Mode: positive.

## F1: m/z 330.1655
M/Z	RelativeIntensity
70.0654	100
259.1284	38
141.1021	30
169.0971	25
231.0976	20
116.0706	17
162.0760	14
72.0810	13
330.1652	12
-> C14H24N3O6+; most likely C14H23N3O6 as [M+H]+. No structure assigned. Elutes at 27 s.
Peaks: m/z 70.0654 C4H8N+; m/z 72.0810 C4H10N+; m/z 116.0706 C5H10NO2+; m/z 141.1021 C7H13N2O+; m/z 162.0760 C6H12NO4+; m/z 169.0971 C8H13N2O2+; m/z 231.0976 C9H15N2O5+ (C5H9NO lost); m/z 259.1284 C11H19N2O5+ (C3H5NO lost); m/z 330.1652 precursor

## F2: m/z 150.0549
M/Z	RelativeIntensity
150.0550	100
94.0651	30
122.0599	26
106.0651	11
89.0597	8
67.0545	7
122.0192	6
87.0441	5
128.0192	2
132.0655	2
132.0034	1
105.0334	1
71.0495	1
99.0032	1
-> Composition C8H8NO2+; not identified further. Elutes at 25 s.
Peaks: m/z 67.0545 C5H7+ (C3HNO2 lost); m/z 94.0651 C6H8N+ (C2O2 lost); m/z 105.0334 C7H5O+ (CH3NO lost); m/z 106.0651 C7H8N+ (CO2 lost); m/z 122.0599 C7H8NO+ (CO lost); m/z 150.0550 precursor

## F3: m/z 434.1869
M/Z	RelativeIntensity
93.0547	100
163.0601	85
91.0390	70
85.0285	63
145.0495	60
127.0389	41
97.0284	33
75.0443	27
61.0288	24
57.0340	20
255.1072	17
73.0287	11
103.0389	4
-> C15H32NO13+; most likely C15H28O13 as [M+NH4]+. No structure assigned. Class: Glycerolipids. Elutes at 19 s.
Possible structures for C15H28O13 [M+NH4]+ (probability): OCC(O)COC1OC(COC2OC(CO)C(O)C(O)C2O)C(O)C(O)C1O 0.09; OCC1OC(OCC(O)COC2OC(CO)C(O)C(O)C2O)C(O)C(O)C1O 0.05; 2-(D-glucopyranosyloxy)-3-hydroxypropyl D-galactopyranoside, OCC(COC1OC(CO)C(O)C(O)C1O)OC1OC(CO)C(O)C(O)C1O 0.04; other 0.82
Peaks: m/z 57.0340 C3H5O+; m/z 61.0288 C2H5O2+; m/z 73.0287 C3H5O2+; m/z 75.0443 C3H7O2+; m/z 85.0285 C4H5O2+; m/z 91.0390 C3H7O3+; m/z 93.0547 C3H9O3+; m/z 97.0284 C5H5O2+; m/z 103.0389 C4H7O3+; m/z 127.0389 C6H7O3+; m/z 145.0495 C6H9O4+; m/z 163.0601 C6H11O5+; m/z 255.1072 C9H19O8+

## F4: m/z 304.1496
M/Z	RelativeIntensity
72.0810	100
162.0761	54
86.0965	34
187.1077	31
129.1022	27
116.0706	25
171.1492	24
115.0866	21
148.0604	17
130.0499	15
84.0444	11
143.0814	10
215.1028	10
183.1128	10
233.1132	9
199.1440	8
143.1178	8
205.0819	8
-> C12H22N3O6+; most likely C12H21N3O6 as [M+H]+. No structure assigned. Elutes at 22 s.
Peaks: m/z 72.0810 C4H10N+; m/z 84.0444 C4H6NO+; m/z 86.0965 C5H12N+; m/z 115.0866 C5H11N2O+; m/z 116.0706 C5H10NO2+; m/z 129.1022 C6H13N2O+; m/z 130.0499 C5H8NO3+; m/z 143.0814 C6H11N2O2+; m/z 143.1178 C7H15N2O+; m/z 148.0604 C5H10NO4+; m/z 162.0761 C6H12NO4+; m/z 171.1492 C9H19N2O+; m/z 183.1128 C9H15N2O2+; m/z 187.1077 C8H15N2O3+; m/z 199.1440 C10H19N2O2+; m/z 205.0819 C7H13N2O5+ (C5H9NO lost); m/z 215.1028 C9H15N2O4+ (C3H7NO2 lost); m/z 233.1132 C9H17N2O5+ (C3H5NO lost)

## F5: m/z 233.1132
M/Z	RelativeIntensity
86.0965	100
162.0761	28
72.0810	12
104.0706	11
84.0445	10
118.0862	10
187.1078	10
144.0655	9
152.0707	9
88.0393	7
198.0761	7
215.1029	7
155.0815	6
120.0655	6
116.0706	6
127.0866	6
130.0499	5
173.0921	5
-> C9H17N2O5+; most likely C9H16N2O5 as [M+H]+. No structure assigned. Class: Carboxylic acids and derivatives. Elutes at 22 s.
Possible structures for C9H16N2O5 [M+H]+ (probability): Aspartyl-Valine, CC(C)C(NC(=O)C(N)CC(=O)O)C(=O)O 0.18; other 0.82
Peaks: m/z 72.0810 C4H10N+; m/z 84.0445 C4H6NO+; m/z 86.0965 C5H12N+; m/z 88.0393 C3H6NO2+; m/z 104.0706 C4H10NO2+; m/z 116.0706 C5H10NO2+; m/z 118.0862 C5H12NO2+; m/z 120.0655 C4H10NO3+; m/z 127.0866 C6H11N2O+; m/z 130.0499 C5H8NO3+; m/z 144.0655 C6H10NO3+ (C3H7NO2 lost); m/z 152.0707 C8H10NO2+ (CH7NO3 lost); m/z 155.0815 C7H11N2O2+ (C2H6O3 lost); m/z 162.0761 C6H12NO4+ (C3H5NO lost); m/z 173.0921 C7H13N2O3+ (C2H4O2 lost); m/z 187.1078 C8H15N2O3+ (CH2O2 lost); m/z 198.0761 C9H12NO4+ (H2O + NH3 lost); m/z 215.1029 C9H15N2O4+ (H2O lost)

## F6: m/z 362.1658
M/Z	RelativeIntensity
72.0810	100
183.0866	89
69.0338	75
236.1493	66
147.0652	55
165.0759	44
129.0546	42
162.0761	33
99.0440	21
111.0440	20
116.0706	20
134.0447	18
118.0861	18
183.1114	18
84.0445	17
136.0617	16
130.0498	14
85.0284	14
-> Composition C12H28NO11+; not identified further. Elutes at 20 s.
Peaks: m/z 69.0338 C4H5O+; m/z 85.0284 C4H5O2+; m/z 99.0440 C5H7O2+; m/z 111.0440 C6H7O2+; m/z 129.0546 C6H9O3+; m/z 147.0652 C6H11O4+; m/z 162.0761 C6H12NO4+; m/z 165.0759 C6H13O5+; m/z 183.0866 C6H15O6+; m/z 236.1493 C10H22NO5+

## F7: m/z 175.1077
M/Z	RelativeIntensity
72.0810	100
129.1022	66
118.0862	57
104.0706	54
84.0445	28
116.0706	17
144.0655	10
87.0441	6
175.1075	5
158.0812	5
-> C7H15N2O3+; most likely C7H14N2O3 as [M+H]+. No structure assigned. Class: Carboxylic acids and derivatives. Elutes at 22 s.
Peaks: m/z 72.0810 C4H10N+; m/z 84.0445 C4H6NO+ (C3H9NO2 lost); m/z 87.0441 C4H7O2+ (C3H8N2O lost); m/z 104.0706 C4H10NO2+ (C3H5NO lost); m/z 116.0706 C5H10NO2+ (C2H5NO lost); m/z 118.0862 C5H12NO2+ (C2H3NO lost); m/z 129.1022 C6H13N2O+ (CH2O2 lost); m/z 144.0655 C6H10NO3+ (CH5N lost); m/z 158.0812 C7H12NO3+ (NH3 lost); m/z 175.1075 precursor

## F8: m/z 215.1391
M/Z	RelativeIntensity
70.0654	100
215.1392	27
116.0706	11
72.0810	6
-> Level 2: H-Pro-Val-OH | C10H18N2O3 | [M+H]+ | C(=O)(NC(C(=O)O)C(C)C)C1CCCN1. (Carboxylic acids and derivatives). Elutes at 24 s.
Peaks: m/z 70.0654 C4H8N+ pyrrolinium (proline/pyrrolidine immonium); m/z 72.0810 C4H10N+ valine immonium; m/z 116.0706 C5H10NO2+ (*NC(C(=O)O)C(C)C); m/z 215.1392 precursor

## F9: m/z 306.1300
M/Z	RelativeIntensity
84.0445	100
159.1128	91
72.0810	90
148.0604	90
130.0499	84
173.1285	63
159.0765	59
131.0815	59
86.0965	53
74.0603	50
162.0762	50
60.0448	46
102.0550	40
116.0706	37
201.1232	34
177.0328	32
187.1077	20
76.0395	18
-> C11H20N3O7+; most likely C11H19N3O7 as [M+H]+. No structure assigned. Elutes at 21 s.
Peaks: m/z 60.0448 C2H6NO+; m/z 72.0810 C4H10N+; m/z 74.0603 C3H8NO+; m/z 76.0395 C2H6NO2+; m/z 84.0445 C4H6NO+; m/z 86.0965 C5H12N+; m/z 102.0550 C4H8NO2+; m/z 116.0706 C5H10NO2+; m/z 130.0499 C5H8NO3+; m/z 131.0815 C5H11N2O2+; m/z 148.0604 C5H10NO4+; m/z 159.0765 C6H11N2O3+; m/z 159.1128 C7H15N2O2+; m/z 162.0762 C6H12NO4+; m/z 173.1285 C8H17N2O2+; m/z 187.1077 C8H15N2O3+; m/z 201.1232 C9H17N2O3+

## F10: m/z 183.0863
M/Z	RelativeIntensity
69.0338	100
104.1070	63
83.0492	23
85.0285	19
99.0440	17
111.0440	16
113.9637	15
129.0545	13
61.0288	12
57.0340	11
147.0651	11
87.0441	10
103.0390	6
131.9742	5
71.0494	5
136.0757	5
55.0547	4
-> Composition C6H15O6+; not identified further. Class: Organooxygen compounds. Co-elutes with F6, which gives this ion as a fragment: possibly formed in the source. Elutes at 20 s.
Peaks: m/z 55.0547 C4H7+; m/z 57.0340 C3H5O+; m/z 61.0288 C2H5O2+; m/z 69.0338 C4H5O+; m/z 71.0494 C4H7O+; m/z 83.0492 C5H7O+; m/z 85.0285 C4H5O2+ (C2H10O4 lost); m/z 87.0441 C4H7O2+ (C2H8O4 lost); m/z 99.0440 C5H7O2+ (CH8O4 lost); m/z 103.0390 C4H7O3+ (C2H8O3 lost); m/z 111.0440 C6H7O2+ (H8O4 lost); m/z 129.0545 C6H9O3+ (3 H2O lost); m/z 147.0651 C6H11O4+ (2 H2O lost)

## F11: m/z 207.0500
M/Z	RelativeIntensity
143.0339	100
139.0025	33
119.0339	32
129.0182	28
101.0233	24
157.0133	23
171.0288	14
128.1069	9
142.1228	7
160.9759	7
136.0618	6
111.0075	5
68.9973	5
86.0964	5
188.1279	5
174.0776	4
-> C7H11O7+; most likely C7H10O7 as [M+H]+. No structure assigned. Class: Carboxylic acids and derivatives. Elutes at 27 s.
Possible structures for C7H10O7 [M+H]+ (probability): 2-hydroxy-2-(2-methoxy-2-oxoethyl)butanedioic acid, COC(=O)CC(O)(CC(=O)O)C(=O)O 0.33; 3-Hydroxy-3-(methoxycarbonyl)pentanedioic acid, COC(=O)C(O)(CC(=O)O)CC(=O)O 0.07; other 0.60
Peaks: m/z 68.9973 C3HO2+; m/z 101.0233 C4H5O3+; m/z 111.0075 C5H3O3+ (C2H8O4 lost); m/z 119.0339 C4H7O4+ (C3H4O3 lost); m/z 129.0182 C5H5O4+ (C2H6O3 lost); m/z 143.0339 C6H7O4+ (CH2O2 + H2O lost); m/z 157.0133 C6H5O5+ (CH6O2 lost); m/z 171.0288 C7H7O5+ (2 H2O lost)

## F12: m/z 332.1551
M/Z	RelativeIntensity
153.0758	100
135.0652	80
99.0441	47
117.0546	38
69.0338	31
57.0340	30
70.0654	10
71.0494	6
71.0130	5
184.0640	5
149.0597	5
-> C11H26NO10+; most likely C11H22O10 as [M+NH4]+. No structure assigned. Elutes at 19 s.
Peaks: m/z 57.0340 C3H5O+; m/z 69.0338 C4H5O+; m/z 71.0130 C3H3O2+; m/z 71.0494 C4H7O+; m/z 99.0441 C5H7O2+; m/z 117.0546 C5H9O3+; m/z 135.0652 C5H11O4+; m/z 149.0597 C9H9O2+; m/z 153.0758 C5H13O5+

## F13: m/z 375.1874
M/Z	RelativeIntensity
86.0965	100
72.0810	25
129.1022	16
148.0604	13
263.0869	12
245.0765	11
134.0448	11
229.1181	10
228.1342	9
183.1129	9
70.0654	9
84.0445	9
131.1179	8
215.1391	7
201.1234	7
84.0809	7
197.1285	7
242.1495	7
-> C15H27N4O7+; most likely C15H26N4O7 as [M+H]+. No structure assigned. Elutes at 26 s.
Peaks: m/z 70.0654 C4H8N+; m/z 72.0810 C4H10N+; m/z 84.0445 C4H6NO+; m/z 84.0809 C5H10N+; m/z 86.0965 C5H12N+; m/z 129.1022 C6H13N2O+; m/z 131.1179 C6H15N2O+; m/z 134.0448 C4H8NO4+; m/z 148.0604 C5H10NO4+; m/z 183.1129 C9H15N2O2+; m/z 197.1285 C10H17N2O2+; m/z 201.1234 C9H17N2O3+; m/z 215.1391 C10H19N2O3+; m/z 228.1342 C10H18N3O3+; m/z 229.1181 C10H17N2O4+; m/z 242.1495 C11H20N3O3+; m/z 245.0765 C9H13N2O6+; m/z 263.0869 C9H15N2O7+

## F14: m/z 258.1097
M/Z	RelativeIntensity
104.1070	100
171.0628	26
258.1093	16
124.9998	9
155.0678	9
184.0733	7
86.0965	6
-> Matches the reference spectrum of Glycero-3-phosphocholine. Formula C8H21NO6P, ion [M]+, structure C(O)(CO)COP(=O)(O)OCC[N+](C)(C)C. Belongs to Lipids and lipid-like molecules > Glycerophospholipids. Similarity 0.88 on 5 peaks. Elutes at 18 s.
Peaks: m/z 86.0965 C5H12N+; m/z 104.1070 C5H14NO+; m/z 124.9998 C2H6O4P+; m/z 184.0733 C5H15NO4P+ (C3H6O2 lost); m/z 258.1093 precursor

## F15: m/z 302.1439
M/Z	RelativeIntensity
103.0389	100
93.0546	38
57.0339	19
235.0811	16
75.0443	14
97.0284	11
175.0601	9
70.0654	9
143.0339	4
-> C10H24NO9+; most likely C10H20O9 as [M+NH4]+. No structure assigned. Elutes at 20 s.
Peaks: m/z 57.0339 C3H5O+; m/z 75.0443 C3H7O2+; m/z 93.0546 C3H9O3+; m/z 97.0284 C5H5O2+; m/z 103.0389 C4H7O3+; m/z 143.0339 C6H7O4+; m/z 175.0601 C7H11O5+; m/z 235.0811 C9H15O7+ (CH9NO2 lost)

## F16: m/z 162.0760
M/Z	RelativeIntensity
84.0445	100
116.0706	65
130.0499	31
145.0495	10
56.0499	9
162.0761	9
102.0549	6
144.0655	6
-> [M+H]+ of Glutamic acid gamma methyl ester (C6H11NO4); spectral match. OC(=O)C(N)CCC(=O)OC. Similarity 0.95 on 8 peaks. Elutes at 16 s.
Peaks: m/z 56.0499 C3H6N+; m/z 84.0445 C4H6NO+ (C2H6O3 lost); m/z 102.0549 C4H8NO2+ (*CCC(N)C(=O)O); m/z 116.0706 C5H10NO2+ (CH2O2 lost); m/z 130.0499 C5H8NO3+ (CH4O lost); m/z 144.0655 C6H10NO3+ (H2O lost); m/z 145.0495 C6H9O4+ (NH3 lost); m/z 162.0761 precursor

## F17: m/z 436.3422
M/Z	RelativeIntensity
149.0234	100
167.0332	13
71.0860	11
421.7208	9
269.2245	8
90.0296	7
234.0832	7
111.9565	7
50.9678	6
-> C26H46NO4+; most likely C26H42O4 as [M+NH4]+. No structure assigned. Class: Benzene and substituted derivatives. Elutes at 9 s.
Possible structures for C26H42O4 [M+NH4]+ (probability): Dinonyl phthalate, CCCCCCCCCOC(=O)c1ccccc1C(=O)OCCCCCCCCC 0.11; Octyl decyl phthalate, CCCCCCCCCCOC(=O)c1ccccc1C(=O)OCCCCCCCC 0.05; 1-O-heptyl 2-O-undecyl benzene-1,2-dicarboxylate, CCCCCCCCCCCOC(=O)c1ccccc1C(=O)OCCCCCCC 0.04; bis(2-ethylheptyl) benzene-1,2-dicarboxylate, CCCCCC(CC)COC(=O)c1ccccc1C(=O)OCC(CC)CCCCC 0.03; other 0.77
Peaks: m/z 71.0860 C5H11+; m/z 149.0234 C8H5O3+; m/z 167.0332 C8H7O4+

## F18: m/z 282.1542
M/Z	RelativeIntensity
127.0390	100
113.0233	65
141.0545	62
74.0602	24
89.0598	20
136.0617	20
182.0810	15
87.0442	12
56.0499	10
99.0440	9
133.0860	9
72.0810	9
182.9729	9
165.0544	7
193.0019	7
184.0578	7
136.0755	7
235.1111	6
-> Composition C11H24NO7+; not identified further. Elutes at 25 s.
Peaks: m/z 87.0442 C4H7O2+; m/z 89.0598 C4H9O2+; m/z 99.0440 C5H7O2+; m/z 113.0233 C5H5O3+; m/z 127.0390 C6H7O3+; m/z 133.0860 C6H13O3+; m/z 141.0545 C7H9O3+; m/z 165.0544 C9H9O3+; m/z 182.0810 C9H12NO3+

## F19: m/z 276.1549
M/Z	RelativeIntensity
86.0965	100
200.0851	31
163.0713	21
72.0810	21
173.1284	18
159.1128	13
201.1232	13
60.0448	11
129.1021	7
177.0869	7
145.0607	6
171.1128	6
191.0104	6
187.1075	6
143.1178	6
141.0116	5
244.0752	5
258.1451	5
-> C11H22N3O5+; most likely C11H21N3O5 as [M+H]+. No structure assigned. Elutes at 23 s.
Peaks: m/z 60.0448 C2H6NO+; m/z 72.0810 C4H10N+; m/z 86.0965 C5H12N+; m/z 129.1021 C6H13N2O+; m/z 143.1178 C7H15N2O+; m/z 145.0607 C5H9N2O3+; m/z 159.1128 C7H15N2O2+; m/z 163.0713 C5H11N2O4+; m/z 171.1128 C8H15N2O2+; m/z 173.1284 C8H17N2O2+; m/z 177.0869 C6H13N2O4+ (C5H9NO lost); m/z 187.1075 C8H15N2O3+ (C3H7NO2 lost); m/z 201.1232 C9H17N2O3+ (C2H5NO2 lost); m/z 258.1451 C11H20N3O4+ (H2O lost)

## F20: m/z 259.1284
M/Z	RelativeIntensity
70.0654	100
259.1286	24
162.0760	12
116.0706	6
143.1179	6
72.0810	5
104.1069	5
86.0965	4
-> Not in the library, but it fragments like H-Pro-Val-OH (CC(C)C(NC(=O)C1CCCN1)C(=O)O) offset by +43.9898 = +CO2. 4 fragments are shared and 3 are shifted. Ion C11H19N2O5+, neutral C11H18N2O5. Suggests a carboxyl group added. The scaffold is a hypothesis. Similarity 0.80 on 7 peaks. Elutes at 22 s.
Peaks: m/z 70.0654 C4H8N+; m/z 72.0810 C4H10N+; m/z 86.0965 C5H12N+; m/z 116.0706 C5H10NO2+; m/z 143.1179 C7H15N2O+; m/z 162.0760 C6H12NO4+ (C5H7NO lost); m/z 259.1286 precursor

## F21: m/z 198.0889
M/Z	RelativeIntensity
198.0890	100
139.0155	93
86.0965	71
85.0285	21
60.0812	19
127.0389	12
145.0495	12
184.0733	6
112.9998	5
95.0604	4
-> C6H17NO4P+ fits the precursor and fragments; [M+H]+ of C6H16NO4P. Structure not assigned. Elutes at 18 s.
Peaks: m/z 60.0812 C3H10N+; m/z 86.0965 C5H12N+; m/z 112.9998 CH6O4P+ (C5H11N lost); m/z 139.0155 C3H8O4P+ (C3H9N lost); m/z 184.0733 C5H15NO4P+ (CH2 lost); m/z 198.0890 precursor

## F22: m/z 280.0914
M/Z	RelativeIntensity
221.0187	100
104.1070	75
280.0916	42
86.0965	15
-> [M+Na]+ of C8H20NO6P: Glycero-3-phosphocholine, C[N+](C)(C)CCOP(=O)([O-])OCC(O)CO. Class: Glycerophospholipids. Elutes at 15 s.
Possible structures for C8H20NO6P [M+Na]+ (probability): Glycero-3-phosphocholine, C[N+](C)(C)CCOP(=O)([O-])OCC(O)CO 0.98; other 0.02
Peaks: m/z 86.0965 C5H12N+; m/z 104.1070 C5H14NO+ choline; m/z 221.0187 C5H11NaO6P+ (*CCOP(=O)([O-])OCC(O)CO); m/z 280.0916 precursor

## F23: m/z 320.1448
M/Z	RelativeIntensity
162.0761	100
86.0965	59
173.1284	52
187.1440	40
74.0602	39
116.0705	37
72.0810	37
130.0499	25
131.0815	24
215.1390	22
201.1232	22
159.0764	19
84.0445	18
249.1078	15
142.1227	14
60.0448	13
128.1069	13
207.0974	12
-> C12H22N3O7+; most likely C12H21N3O7 as [M+H]+. No structure assigned. Elutes at 23 s.
Peaks: m/z 60.0448 C2H6NO+; m/z 72.0810 C4H10N+; m/z 74.0602 C3H8NO+; m/z 84.0445 C4H6NO+; m/z 86.0965 C5H12N+; m/z 116.0705 C5H10NO2+; m/z 128.1069 C7H14NO+; m/z 130.0499 C5H8NO3+; m/z 131.0815 C5H11N2O2+; m/z 142.1227 C8H16NO+; m/z 159.0764 C6H11N2O3+; m/z 162.0761 C6H12NO4+; m/z 173.1284 C8H17N2O2+; m/z 187.1440 C9H19N2O2+; m/z 201.1232 C9H17N2O3+; m/z 207.0974 C7H15N2O5+; m/z 215.1390 C10H19N2O3+; m/z 249.1078 C9H17N2O6+ (C3H5NO lost)

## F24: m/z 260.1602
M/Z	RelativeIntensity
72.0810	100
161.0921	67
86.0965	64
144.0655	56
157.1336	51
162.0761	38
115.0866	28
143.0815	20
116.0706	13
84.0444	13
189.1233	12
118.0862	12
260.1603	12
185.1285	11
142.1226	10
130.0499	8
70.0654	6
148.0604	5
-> C11H22N3O4+; most likely C11H21N3O4 as [M+H]+. No structure assigned. Elutes at 28 s.
Peaks: m/z 70.0654 C4H8N+; m/z 72.0810 C4H10N+; m/z 84.0444 C4H6NO+; m/z 86.0965 C5H12N+; m/z 115.0866 C5H11N2O+; m/z 116.0706 C5H10NO2+; m/z 118.0862 C5H12NO2+; m/z 130.0499 C5H8NO3+; m/z 142.1226 C8H16NO+; m/z 143.0815 C6H11N2O2+; m/z 144.0655 C6H10NO3+; m/z 148.0604 C5H10NO4+; m/z 157.1336 C8H17N2O+; m/z 161.0921 C6H13N2O3+ (C5H9NO lost); m/z 162.0761 C6H12NO4+ (C5H10N2 lost); m/z 185.1285 C9H17N2O2+ (C2H5NO2 lost); m/z 189.1233 C8H17N2O3+ (C3H5NO lost); m/z 260.1603 precursor

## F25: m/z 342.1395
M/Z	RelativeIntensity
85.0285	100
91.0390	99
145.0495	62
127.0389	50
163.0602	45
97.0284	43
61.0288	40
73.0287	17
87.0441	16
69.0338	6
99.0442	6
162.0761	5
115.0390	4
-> C12H24NO10+; most likely C12H20O10 as [M+NH4]+. No structure assigned. Elutes at 13 s.
Possible structures for C12H20O10 [M+NH4]+ (probability): bis-fructose 2',1:2,1'-dianhydride, OCC1OC2(COC3(CO2)OC(CO)C(O)C3O)C(O)C1O 0.11; OCC1OC(O)C(O)C(O)C1OC1OC2COC(C2O)C1O 0.10; OCC1OC2OCC3(OCC(O)C(O)C3O)OC2C(O)C1O 0.10; OCC1OC2OC3C(OC(CO)C(O)C3O)OC2C(O)C1O 0.10; OCC1OC2OCC3(OC(CO)C(O)C3O)OC2C(O)C1O 0.09; other 0.50
Peaks: m/z 61.0288 C2H5O2+; m/z 69.0338 C4H5O+; m/z 73.0287 C3H5O2+; m/z 85.0285 C4H5O2+; m/z 87.0441 C4H7O2+; m/z 91.0390 C3H7O3+; m/z 97.0284 C5H5O2+; m/z 99.0442 C5H7O2+; m/z 115.0390 C5H7O3+; m/z 127.0389 C6H7O3+; m/z 145.0495 C6H9O4+; m/z 162.0761 C6H12NO4+; m/z 163.0602 C6H11O5+

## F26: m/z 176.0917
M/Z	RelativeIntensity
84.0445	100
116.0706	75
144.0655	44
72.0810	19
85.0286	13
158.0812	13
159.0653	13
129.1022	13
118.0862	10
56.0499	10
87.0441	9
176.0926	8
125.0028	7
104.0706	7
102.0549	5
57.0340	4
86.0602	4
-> Composition C7H14NO4+; not identified further. Class: Carboxylic acids and derivatives. May be an in-source fragment. Elutes at 24 s.
Peaks: m/z 56.0499 C3H6N+; m/z 57.0340 C3H5O+; m/z 72.0810 C4H10N+; m/z 84.0445 C4H6NO+ (C3H8O3 lost); m/z 85.0286 C4H5O2+ (C3H9NO2 lost); m/z 86.0602 C4H8NO+ (C3H6O3 lost); m/z 87.0441 C4H7O2+ (C3H7NO2 lost); m/z 102.0549 C4H8NO2+ (C3H6O2 lost); m/z 104.0706 C4H10NO2+ (C3H4O2 lost); m/z 116.0706 C5H10NO2+ (C2H4O2 lost); m/z 118.0862 C5H12NO2+ (C2H2O2 lost); m/z 144.0655 C6H10NO3+ (CH4O lost); m/z 158.0812 C7H12NO3+ (H2O lost); m/z 159.0653 C7H11O4+ (NH3 lost); m/z 176.0926 precursor

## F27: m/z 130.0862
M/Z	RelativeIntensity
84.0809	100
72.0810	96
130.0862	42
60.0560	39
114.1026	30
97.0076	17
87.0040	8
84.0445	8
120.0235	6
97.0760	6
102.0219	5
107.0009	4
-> C6H12NO2+; most likely C6H11NO2 as [M+H]+. No structure assigned. Elutes at 13 s.
Peaks: m/z 72.0810 C4H10N+ (C2H2O2 lost); m/z 84.0445 C4H6NO+ (C2H6O lost); m/z 84.0809 C5H10N+ (CH2O2 lost); m/z 130.0862 precursor

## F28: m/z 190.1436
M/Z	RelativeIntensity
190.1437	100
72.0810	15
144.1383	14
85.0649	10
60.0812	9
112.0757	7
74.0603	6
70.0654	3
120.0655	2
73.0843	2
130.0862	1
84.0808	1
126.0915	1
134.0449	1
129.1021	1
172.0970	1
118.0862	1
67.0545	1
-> Composition C9H20NO3+; not identified further. Elutes at 17 s.
Peaks: m/z 60.0812 C3H10N+; m/z 67.0545 C5H7+; m/z 70.0654 C4H8N+; m/z 72.0810 C4H10N+; m/z 74.0603 C3H8NO+; m/z 84.0808 C5H10N+; m/z 85.0649 C5H9O+; m/z 112.0757 C6H10NO+ (C3H10O2 lost); m/z 118.0862 C5H12NO2+ (C4H8O lost); m/z 120.0655 C4H10NO3+ (C5H10 lost); m/z 126.0915 C7H12NO+ (C2H8O2 lost); m/z 130.0862 C6H12NO2+ (C3H8O lost); m/z 144.1383 C8H18NO+ (CH2O2 lost); m/z 190.1437 precursor

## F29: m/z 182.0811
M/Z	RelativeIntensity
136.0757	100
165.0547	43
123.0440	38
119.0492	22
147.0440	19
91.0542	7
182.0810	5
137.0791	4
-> [M+H]+ of Tyrosine (C9H11NO3); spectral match. NC(Cc1ccc(O)cc1)C(=O)O. Belongs to Organic acids and derivatives / Carboxylic acids and derivatives. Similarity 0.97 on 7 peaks. Elutes at 21 s.
Peaks: m/z 91.0542 C7H7+ (C2H5NO3 lost); m/z 119.0492 C8H7O+ (CH5NO2 lost); m/z 123.0440 C7H7O2+ (C2H5NO lost); m/z 136.0757 C8H10NO+ (CH2O2 lost); m/z 147.0440 C9H7O2+ (H2O + NH3 lost); m/z 165.0547 C9H9O3+ (NH3 lost); m/z 182.0810 precursor

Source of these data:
Source given for the study: environmental samples
Instrument: Q Exactive
Preparation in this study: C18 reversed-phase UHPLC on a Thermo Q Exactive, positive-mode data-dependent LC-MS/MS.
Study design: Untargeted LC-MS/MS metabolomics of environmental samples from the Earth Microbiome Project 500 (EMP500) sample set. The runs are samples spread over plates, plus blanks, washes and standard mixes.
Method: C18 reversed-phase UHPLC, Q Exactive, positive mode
Project: EMP 500 Metabolomics
Tags: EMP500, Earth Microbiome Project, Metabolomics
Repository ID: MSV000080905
